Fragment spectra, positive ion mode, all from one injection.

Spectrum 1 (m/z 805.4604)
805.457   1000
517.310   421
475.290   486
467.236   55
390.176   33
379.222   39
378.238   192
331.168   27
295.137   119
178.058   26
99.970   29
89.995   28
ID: Not annotated. RT = 218 s

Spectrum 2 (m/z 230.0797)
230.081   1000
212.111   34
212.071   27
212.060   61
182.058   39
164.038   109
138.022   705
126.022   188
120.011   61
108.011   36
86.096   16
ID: No confident match or formula. RT = 88 s

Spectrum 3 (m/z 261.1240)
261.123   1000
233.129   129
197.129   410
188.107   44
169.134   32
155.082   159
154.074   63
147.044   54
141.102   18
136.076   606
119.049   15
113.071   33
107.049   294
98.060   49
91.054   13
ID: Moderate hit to cyclo(tyrosyl-prolyl), O=C1C(Cc2ccc(O)cc2)N=C(O)C2CCCN12; C14H16N2O3 as [M+H]+. The formula is firmer than the structure. Class: Carboxylic acids and derivatives. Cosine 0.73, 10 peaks. RT = 85 s.
Assigned peaks: 98.060 C5H8NO+; 107.049 C7H7O+; 113.071 C5H9N2O+; 119.049 C8H7O+; 136.076 C8H10NO+; 147.044 C9H7O2+; 154.074 C7H10N2O2+•; 155.082 C7H11N2O2+; 188.107 C12H14NO+; 233.129 C13H17N2O2+; 261.123 C14H17N2O3+ precursor

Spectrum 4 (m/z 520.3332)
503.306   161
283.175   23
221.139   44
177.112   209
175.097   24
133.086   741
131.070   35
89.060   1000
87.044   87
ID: Neutral formula C22H46O12 ([M+NH4]+); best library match undecaethylene glycol, SMILES OCCOCCOCCOCCOCCOCCOCCOCCOCCOCCOCCO. Class: Organic oxygen compounds > Organooxygen compounds. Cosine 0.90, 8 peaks. RT = 140 s.
Assigned peaks: 87.044 C4H7O2+; 89.060 C4H9O2+ (*CCOCCO); 131.070 C6H11O3+; 133.086 C6H13O3+ (*CCOCCOCCO); 175.097 C8H15O4+; 177.112 C8H17O4+ (*CCOCCOCCOCCO); 221.139 C10H21O5+ (*CCOCCOCCOCCOCCO); 503.306 C22H47O12+

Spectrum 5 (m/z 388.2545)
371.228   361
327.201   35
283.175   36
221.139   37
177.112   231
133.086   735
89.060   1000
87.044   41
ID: [M+NH4]+ of C16H34O9: Octaethylene glycol, OCCOCCOCCOCCOCCOCCOCCOCCO. Likely class: Organooxygen compounds. RT = 120 s.
Assigned peaks: 87.044 C4H7O2+; 89.060 C4H9O2+ (*CCOCCO); 133.086 C6H13O3+ (*CCOCCOCCO); 177.112 C8H17O4+ (*CCOCCOCCOCCO); 371.228 C16H35O9+
Structure candidates for C16H34O9 [M+NH4]+, most likely first: Octaethylene glycol, OCCOCCOCCOCCOCCOCCOCCOCCO, p=0.92; other, p=0.08

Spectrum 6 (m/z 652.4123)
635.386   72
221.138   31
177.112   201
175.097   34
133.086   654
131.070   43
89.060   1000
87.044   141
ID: Level 3: C28H58O15 | [M+NH4]+ | HO-PEG14-OH or isomer | OCCOCCOCCOCCOCCOCCOCCOCCOCCOCCOCCOCCOCCOCCO. RT = 153 s.
Assigned peaks: 87.044 C4H7O2+; 89.060 C4H9O2+; 131.070 C6H11O3+; 133.086 C6H13O3+; 175.097 C8H15O4+; 177.112 C8H17O4+; 221.138 C10H21O5+; 635.386 C28H59O15+

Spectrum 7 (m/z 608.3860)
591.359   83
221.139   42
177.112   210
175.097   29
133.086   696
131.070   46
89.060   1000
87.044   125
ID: C26H54O14, [M+NH4]+: HO-PEG13-OH or an isomer (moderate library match). OCCOCCOCCOCCOCCOCCOCCOCCOCCOCCOCCOCCOCCO. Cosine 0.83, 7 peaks. RT = 149 s.
Assigned peaks: 87.044 C4H7O2+; 89.060 C4H9O2+; 133.086 C6H13O3+; 177.112 C8H17O4+; 221.139 C10H21O5+

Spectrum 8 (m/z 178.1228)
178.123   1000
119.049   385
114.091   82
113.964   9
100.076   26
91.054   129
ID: Composition C11H16NO+; not identified further. RT = 34 s.
Assigned peaks: 91.054 C7H7+; 100.076 C5H10NO+; 114.091 C6H12NO+; 119.049 C8H7O+; 178.123 C11H16NO+ precursor
Structure candidates for C11H16NO [M]+, most likely first: (2-formylphenyl)methyl-trimethylazanium, C[N+](C)(C)Cc1ccccc1C=O, p=0.09; trimethyl-(4-methylbenzoyl)azanium, Cc1ccc(C(=O)[N+](C)(C)C)cc1, p=0.07; trimethyl(phenacyl)azanium, C[N+](C)(C)CC(=O)c1ccccc1, p=0.05; other, p=0.79

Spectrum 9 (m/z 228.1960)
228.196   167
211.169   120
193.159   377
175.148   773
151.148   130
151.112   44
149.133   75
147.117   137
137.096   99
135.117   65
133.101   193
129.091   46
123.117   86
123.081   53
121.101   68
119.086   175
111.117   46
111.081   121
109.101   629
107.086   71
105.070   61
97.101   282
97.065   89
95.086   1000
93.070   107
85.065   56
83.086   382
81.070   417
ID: Composition C13H26NO2+; not identified further. Likely class: Fatty Acyls. RT = 248 s.
Assigned peaks: 81.070 C6H9+; 83.086 C6H11+; 85.065 C5H9O+; 93.070 C7H9+; 95.086 C7H11+; 97.065 C6H9O+; 97.101 C7H13+; 105.070 C8H9+; 107.086 C8H11+; 109.101 C8H13+; 111.081 C7H11O+; 111.117 C8H15+; 119.086 C9H11+; 121.101 C9H13+; 123.081 C8H11O+; 123.117 C9H15+; 129.091 C7H13O2+; 133.101 C10H13+; 135.117 C10H15+; 147.117 C11H15+; 149.133 C11H17+; 151.112 C10H15O+; 151.148 C11H19+; 175.148 C13H19+; 193.159 C13H21O+; 211.169 C13H23O2+; 228.196 C13H26NO2+ precursor

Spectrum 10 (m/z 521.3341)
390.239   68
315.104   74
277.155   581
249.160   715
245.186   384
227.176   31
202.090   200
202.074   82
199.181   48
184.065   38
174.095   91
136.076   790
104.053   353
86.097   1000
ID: Unassigned. RT = 184 s

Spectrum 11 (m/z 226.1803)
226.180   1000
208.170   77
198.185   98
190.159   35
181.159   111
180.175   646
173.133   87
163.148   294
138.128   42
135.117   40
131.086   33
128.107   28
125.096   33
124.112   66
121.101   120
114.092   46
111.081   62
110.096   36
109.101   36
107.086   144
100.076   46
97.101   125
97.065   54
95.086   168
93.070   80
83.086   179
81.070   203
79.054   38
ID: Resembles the [M+H-H2O]+ spectrum of Brassylic acid (O=C(O)CCCCCCCCCCCC(=O)O, m/z 227.1642); the precursor differs by +HN -O. 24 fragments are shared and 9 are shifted. Ion formula C13H24NO2+. Likely change: O replaced by NH (such as acid to amide). The link is tentative. RT = 224 s.
Assigned peaks: 79.054 C6H7+; 81.070 C6H9+; 83.086 C6H11+; 93.070 C7H9+; 95.086 C7H11+; 97.065 C6H9O+; 97.101 C7H13+; 100.076 C5H10NO+; 107.086 C8H11+; 109.101 C8H13+; 110.096 C7H12N+; 111.081 C7H11O+; 114.092 C6H12NO+; 121.101 C9H13+; 124.112 C8H14N+; 125.096 C8H13O+; 128.107 C7H14NO+; 131.086 C10H11+; 135.117 C10H15+; 138.128 C9H16N+; 163.148 C12H19+; 173.133 C13H17+; 180.175 C12H22N+; 181.159 C12H21O+; 190.159 C13H20N+; 208.170 C13H22NO+; 226.180 C13H24NO2+ precursor

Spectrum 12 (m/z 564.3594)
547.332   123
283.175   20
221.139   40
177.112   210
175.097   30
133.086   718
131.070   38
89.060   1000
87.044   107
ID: Putatively dodecaethylene glycol (C24H50O13, [M+NH4]+): OCCOCCOCCOCCOCCOCCOCCOCCOCCOCCOCCOCCO. Compound class: Organic oxygen compounds / Organooxygen compounds. RT = 145 s.
Assigned peaks: 87.044 C4H7O2+; 89.060 C4H9O2+ (*CCOCCO); 131.070 C6H11O3+; 133.086 C6H13O3+ (*CCOCCOCCO); 175.097 C8H15O4+; 177.112 C8H17O4+ (*CCOCCOCCOCCO); 221.139 C10H21O5+ (*CCOCCOCCOCCOCCO); 547.332 C24H51O13+

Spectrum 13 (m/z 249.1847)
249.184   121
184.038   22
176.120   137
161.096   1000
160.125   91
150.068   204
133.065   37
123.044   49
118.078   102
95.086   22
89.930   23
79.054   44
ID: Composition C16H25O2+; not identified further. RT = 5 s.
Assigned peaks: 79.054 C6H7+; 118.078 C9H10+•; 123.044 C7H7O2+; 150.068 C9H10O2+•; 161.096 C11H13O+; 176.120 C12H16O+•; 249.184 C16H25O2+ precursor

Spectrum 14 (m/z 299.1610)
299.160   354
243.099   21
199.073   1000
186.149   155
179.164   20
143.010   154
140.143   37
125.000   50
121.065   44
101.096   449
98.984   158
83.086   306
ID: C12H27O6P, [M+H]+: Bis(2-butoxyethyl) hydrogen phosphate or an isomer (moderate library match). CCCCOCCOP(=O)(O)OCCOCCCC. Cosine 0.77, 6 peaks. RT = 194 s.
Assigned peaks: 83.086 C6H11+; 98.984 H4O4P+; 101.096 C6H13O+; 143.010 C2H8O5P+; 199.073 C6H16O5P+; 243.099 C8H20O6P+; 299.160 C12H28O6P+ precursor

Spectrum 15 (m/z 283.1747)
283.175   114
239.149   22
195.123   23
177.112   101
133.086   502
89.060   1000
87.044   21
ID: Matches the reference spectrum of Hexaethylene glycol. Formula C12H26O7, ion [M+H]+, structure OCCOCCOCCOCCOCCOCCO. (Organic oxygen compounds / Organooxygen compounds). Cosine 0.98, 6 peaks. RT = 96 s.
Assigned peaks: 87.044 C4H7O2+; 89.060 C4H9O2+ (*CCOCCO); 133.086 C6H13O3+ (*CCOCCOCCO); 177.112 C8H17O4+ (*CCOCCOCCOCCO); 195.123 C8H19O5+ (*OCCOCCOCCOCCO); 239.149 C10H23O6+; 283.175 C12H27O7+ precursor

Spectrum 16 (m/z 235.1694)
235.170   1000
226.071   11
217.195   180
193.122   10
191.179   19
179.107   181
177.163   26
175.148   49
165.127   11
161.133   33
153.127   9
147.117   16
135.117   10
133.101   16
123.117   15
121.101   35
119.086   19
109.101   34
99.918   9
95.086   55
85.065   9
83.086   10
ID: C15H23O2+; most likely C15H22O2 as [M+H]+. No structure assigned. RT = 4 s.
Assigned peaks: 83.086 C6H11+; 85.065 C5H9O+; 95.086 C7H11+; 109.101 C8H13+; 119.086 C9H11+; 121.101 C9H13+; 123.117 C9H15+; 133.101 C10H13+; 135.117 C10H15+; 147.117 C11H15+; 153.127 C10H17O+; 161.133 C12H17+; 165.127 C11H17O+; 175.148 C13H19+; 177.163 C13H21+; 179.107 C11H15O2+; 191.179 C14H23+; 193.122 C12H17O2+; 235.170 C15H23O2+ precursor
Structure candidates for C15H22O2 [M+H]+, most likely first: 3,5-Ditert-butyl-4-hydroxybenzaldehyde, CC(C)(C)c1cc(C=O)cc(C(C)(C)C)c1O, p=0.47; 3,5-Di-tert-butylsalicylaldehyde, CC(C)(C)c1cc(C=O)c(O)c(C(C)(C)C)c1, p=0.07; other, p=0.46

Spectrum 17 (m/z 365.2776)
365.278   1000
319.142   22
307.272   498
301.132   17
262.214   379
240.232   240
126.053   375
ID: [M+Na]+ of C19H38N2O3: Lauramidopropyl betaine, CCCCCCCCCCCC(=O)NCCC[N+](C)(C)CC(=O)[O-], or an isomer much like it. Likely class: Carboxylic acids and derivatives. RT = 256 s.
Assigned peaks: 126.053 C4H9NNaO2+; 240.232 C15H30NO+; 262.214 C15H29NNaO+; 307.272 C17H36N2NaO+; 365.278 C19H38N2NaO3+ precursor
Structure candidates for C19H38N2O3 [M+Na]+, most likely first: Lauramidopropyl betaine, CCCCCCCCCCCC(=O)NCCC[N+](C)(C)CC(=O)[O-], p=0.94; other, p=0.06

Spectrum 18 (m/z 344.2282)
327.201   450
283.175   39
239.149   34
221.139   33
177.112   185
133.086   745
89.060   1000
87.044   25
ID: [M+NH4]+ of C14H30O8: heptaethylene glycol, OCCOCCOCCOCCOCCOCCOCCO. Likely class: Organooxygen compounds. RT = 109 s.
Assigned peaks: 89.060 C4H9O2+ (*CCOCCO); 133.086 C6H13O3+ (*CCOCCOCCO); 177.112 C8H17O4+ (*CCOCCOCCOCCO); 327.201 C14H31O8+
Structure candidates for C14H30O8 [M+NH4]+, most likely first: heptaethylene glycol, OCCOCCOCCOCCOCCOCCOCCO, p=0.96; other, p=0.04

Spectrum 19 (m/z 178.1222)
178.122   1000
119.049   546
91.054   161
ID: Composition C11H16NO+; not identified further. RT = 119 s.
Assigned peaks: 91.054 C7H7+; 119.049 C8H7O+; 178.122 C11H16NO+ precursor

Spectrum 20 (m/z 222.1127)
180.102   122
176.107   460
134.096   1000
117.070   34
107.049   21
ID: C12H16NO3+; most likely C12H15NO3 as [M+H]+. No structure assigned. Likely class: Carboxylic acids and derivatives. RT = 158 s.
Assigned peaks: 134.096 C9H12N+; 176.107 C11H14NO+; 180.102 C10H14NO2+
Structure candidates for C12H15NO3 [M+H]+, most likely first: 2-acetamido-3-(4-methylphenyl)propanoic acid, CC(=O)NC(Cc1ccc(C)cc1)C(=O)O, p=0.13; other, p=0.87

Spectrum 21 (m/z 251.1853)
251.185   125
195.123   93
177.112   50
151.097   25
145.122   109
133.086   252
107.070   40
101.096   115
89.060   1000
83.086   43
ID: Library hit: Tetraethyleneglycol monobutyl ether; C12H26O5; [M+H]+; CCCCOCCOCCOCCOCCO. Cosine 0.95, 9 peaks. RT = 175 s.
Assigned peaks: 83.086 C6H11+; 89.060 C4H9O2+ (*CCOCCO); 101.096 C6H13O+ (*CCOCCCC); 107.070 C4H11O3+ (*OCCOCCO); 133.086 C6H13O3+ (*CCOCCOCCO); 145.122 C8H17O2+ (*CCOCCOCCCC); 151.097 C6H15O4+ (*OCCOCCOCCO); 177.112 C8H17O4+ (*CCOCCOCCOCCO); 195.123 C8H19O5+ (*OCCOCCOCCOCCO); 251.185 C12H27O5+ precursor

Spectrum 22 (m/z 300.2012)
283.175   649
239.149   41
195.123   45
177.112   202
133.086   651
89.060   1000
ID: [M+NH4]+ of C12H26O7: Hexaethylene glycol, OCCOCCOCCOCCOCCOCCO. Likely class: Organooxygen compounds. RT = 97 s.
Assigned peaks: 89.060 C4H9O2+ (*CCOCCO); 133.086 C6H13O3+ (*CCOCCOCCO); 195.123 C8H19O5+ (*OCCOCCOCCOCCO); 239.149 C10H23O6+ (*OCCOCCOCCOCCOCCO); 283.175 C12H27O7+
Structure candidates for C12H26O7 [M+NH4]+, most likely first: Hexaethylene glycol, OCCOCCOCCOCCOCCOCCO, p=0.95; other, p=0.05

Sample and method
Organism or sample type: Amycolatopsis
Mass spectrometer: Q-Exactive
Study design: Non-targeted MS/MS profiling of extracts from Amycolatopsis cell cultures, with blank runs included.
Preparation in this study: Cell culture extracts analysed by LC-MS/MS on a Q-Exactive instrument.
Material: cell culture extract
Method: Q-Exactive LC-MS/MS
Project: Amycolatopsis Extracts
MassIVE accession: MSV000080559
